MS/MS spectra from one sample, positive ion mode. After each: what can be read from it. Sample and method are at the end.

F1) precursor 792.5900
86.0965=61 "C5H12N+"
124.9996=51 "C2H6O4P+"
184.0735=1000
185.0760=91
792.5888=341 "C46H83NO7P+ precursor"
ID: ether phosphatidylcholine; PC O-38:6; C46H82NO7P; [M+H]+. RT 1217 s.

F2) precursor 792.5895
86.0965=74 "C5H12N+"
104.1071=24
124.9996=58 "C2H6O4P+"
184.0733=1000
185.0762=99
792.5884=269 "C46H83NO7P+ precursor"
ID: [M+H]+ of PC O-38:6, C46H82NO7P (rule-based lipid annotation). RT 1229 s.

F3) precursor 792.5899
86.0965=65 "C5H12N+"
104.1070=24
124.9996=54 "C2H6O4P+"
184.0734=1000
185.0763=91
792.5892=250 "C46H83NO7P+ precursor"
ID: Lipid: PC O-38:6 (C46H82NO7P, [M+H]+). RT 1230 s.

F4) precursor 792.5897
86.0966=69 "C5H12N+"
104.1071=25
124.9997=54 "C2H6O4P+"
184.0733=1000
185.0764=90
792.5888=228 "C46H83NO7P+ precursor"
ID: [M+H]+ of PC O-38:6, C46H82NO7P (rule-based lipid annotation). RT 1232 s.

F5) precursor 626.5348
85.0285=1000 "C4H5O2+"
95.0862=61 "C7H11+"
97.1015=28
109.1016=66 "C8H13+"
144.1020=114
191.1794=30
209.1891=60 "C14H25O+"
624.5168=150
626.5327=855 "C37H72NO6+ precursor"
ID: The ion is best explained as C37H72NO6+. RT 1258 s.

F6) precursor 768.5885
104.1073=154 "C5H14NO+"
132.1016=44 "C6H14NO2+"
184.0731=1000
766.5709=34
768.5883=80 "C44H83NO7P+ precursor"
ID: ether phosphatidylcholine; PC O-36:4; C44H82NO7P; [M+H]+. RT 1258 s.

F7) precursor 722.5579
85.0288=52 "C4H5O2+"
104.1071=1000 "C5H14NO+"
132.1019=297 "C6H14NO2+"
178.1077=53 "C7H16NO4+"
722.5555=928 "C42H76NO8+ precursor"
ID: Ion C42H76NO8+, likely [M+H]+ of C42H75NO8; structure open. RT 1262 s.

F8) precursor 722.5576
86.0966=47 "C5H12N+"
104.1072=1000 "C5H14NO+"
132.1021=305 "C6H14NO2+"
722.5551=927 "C42H76NO8+ precursor"
ID: Ion C42H76NO8+, likely [M+H]+ of C42H75NO8; structure open. RT 1264 s.

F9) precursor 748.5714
104.1070=1000 "C5H14NO+"
132.1018=328 "C6H14NO2+"
178.1074=63 "C7H16NO4+"
748.5704=983 "C44H78NO8+ precursor"
ID: Best ion formula, uncertain: C44H78NO8+. RT 1269 s.

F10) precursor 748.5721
73.0285=20
86.0965=38
104.1069=1000 "C5H14NO+"
105.1100=53
132.1016=347 "C6H14NO2+"
178.1070=79 "C7H16NO4+"
748.5692=822 "C44H78NO8+ precursor"
ID: Best ion formula, uncertain: C44H78NO8+. RT 1271 s.

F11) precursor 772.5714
104.1069=1000 "C5H14NO+"
132.1018=348 "C6H14NO2+"
178.1073=67 "C7H16NO4+"
184.0729=353
770.6027=65
772.5694=729 "C46H78NO8+ precursor"
ID: [M+H]+ of C46H77NO8. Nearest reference: DGCC 36:6; the fit is partial. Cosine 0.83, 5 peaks. RT 1273 s.

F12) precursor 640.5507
81.0700=62 "C6H9+"
85.0284=1000 "C4H5O2+"
86.0324=49
95.0855=120 "C7H11+"
97.1010=83 "C7H13+"
109.1010=77 "C8H13+"
118.0860=208
121.1013=39
135.1167=21
144.1018=98
151.1479=47 "C11H19+"
165.1639=25
177.1632=88 "C13H21+"
195.1740=86 "C13H23O+"
295.1910=55 "C17H27O4+"
297.2056=141 "C17H29O4+"
356.2809=29
638.5322=367
640.5481=949 "C38H74NO6+ precursor"
ID: Precursor ion composition C38H74NO6+; no structure assigned. RT 1273 s.

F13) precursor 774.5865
86.0965=47 "C5H12N+"
104.1069=1000 "C5H14NO+"
105.1102=66
132.1015=361 "C6H14NO2+"
178.1070=74 "C7H16NO4+"
184.0731=41
772.5695=188
774.5849=811 "C46H80NO8+ precursor"
ID: Best ion formula, uncertain: C46H80NO8+. RT 1274 s.

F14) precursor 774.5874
86.0966=44 "C5H12N+"
104.1072=955 "C5H14NO+"
105.1104=63
132.1019=358 "C6H14NO2+"
178.1074=73 "C7H16NO4+"
184.0733=31
472.3646=23
518.3487=22
772.5714=86
774.5869=1000 "C46H80NO8+ precursor"
ID: Best ion formula, uncertain: C46H80NO8+. RT 1276 s.

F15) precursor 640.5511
81.0703=74 "C6H9+"
85.0286=1000 "C4H5O2+"
95.0860=116 "C7H11+"
97.1018=71 "C7H13+"
109.1015=78 "C8H13+"
118.0863=105
121.1013=37
135.1176=24
144.1015=111
151.1480=44 "C11H19+"
165.1639=43 "C12H21+"
177.1636=94 "C13H21+"
195.1742=90 "C13H23O+"
295.1898=64 "C17H27O4+"
297.2061=139 "C17H29O4+"
638.5339=379
640.5493=911 "C38H74NO6+ precursor"
ID: Level 4: C38H74NO6+. RT 1276 s.

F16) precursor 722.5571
86.0965=45 "C5H12N+"
104.1071=1000 "C5H14NO+"
132.1019=326 "C6H14NO2+"
720.5754=66
722.5547=825 "C42H76NO8+ precursor"
ID: Ion C42H76NO8+, likely [M+H]+ of C42H75NO8; structure open. RT 1276 s.

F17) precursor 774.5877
86.0969=30
104.1070=863 "C5H14NO+"
132.1018=280 "C6H14NO2+"
178.1071=57 "C7H16NO4+"
184.0733=31
472.3635=18
772.5700=21
774.5859=1000 "C46H80NO8+ precursor"
ID: Best ion formula, uncertain: C46H80NO8+. RT 1281 s.

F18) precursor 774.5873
86.0967=44 "C5H12N+"
104.1072=1000 "C5H14NO+"
132.1019=358 "C6H14NO2+"
178.1077=69 "C7H16NO4+"
184.0735=28
472.3641=21
774.5873=955 "C46H80NO8+ precursor"
ID: Best ion formula, uncertain: C46H80NO8+. RT 1282 s.

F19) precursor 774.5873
86.0968=50 "C5H12N+"
104.1073=987 "C5H14NO+"
105.1106=66
132.1020=375 "C6H14NO2+"
178.1075=76 "C7H16NO4+"
184.0740=27
472.3652=29
518.3486=26
774.5873=1000
ID: Best ion formula, uncertain: C46H80NO8+. RT 1284 s.

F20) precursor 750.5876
104.1071=1000 "C5H14NO+"
132.1018=294 "C6H14NO2+"
178.1068=54 "C7H16NO4+"
750.5862=651 "C44H80NO8+ precursor"
ID: Ion formula C44H80NO8+; adduct and structure open. RT 1289 s.

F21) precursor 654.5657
81.0703=49 "C6H9+"
85.0286=1000 "C4H5O2+"
95.0850=124 "C7H11+"
109.1010=94 "C8H13+"
144.1023=106
207.1745=69 "C14H23O+"
652.5510=439
654.5643=897 "C39H76NO6+ precursor"
ID: Formula only (level 4): ion C39H76NO6+; adduct uncertain. RT 1289 s.

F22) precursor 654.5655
81.0704=49 "C6H9+"
85.0286=1000 "C4H5O2+"
95.0855=97 "C7H11+"
109.1016=61 "C8H13+"
144.1021=99
207.1749=45 "C14H23O+"
652.5486=203
654.5640=612 "C39H76NO6+ precursor"
ID: The ion is best explained as C39H76NO6+. RT 1291 s.

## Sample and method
Organism or sample type: Orbicella faveolata
Mass spectrometer: impact II
Preparation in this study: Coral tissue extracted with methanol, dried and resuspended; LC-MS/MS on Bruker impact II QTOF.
Time: Summer
Setting: Sand
Material: coral tissue extract
Health: healthy (SCTLD absent)
Study: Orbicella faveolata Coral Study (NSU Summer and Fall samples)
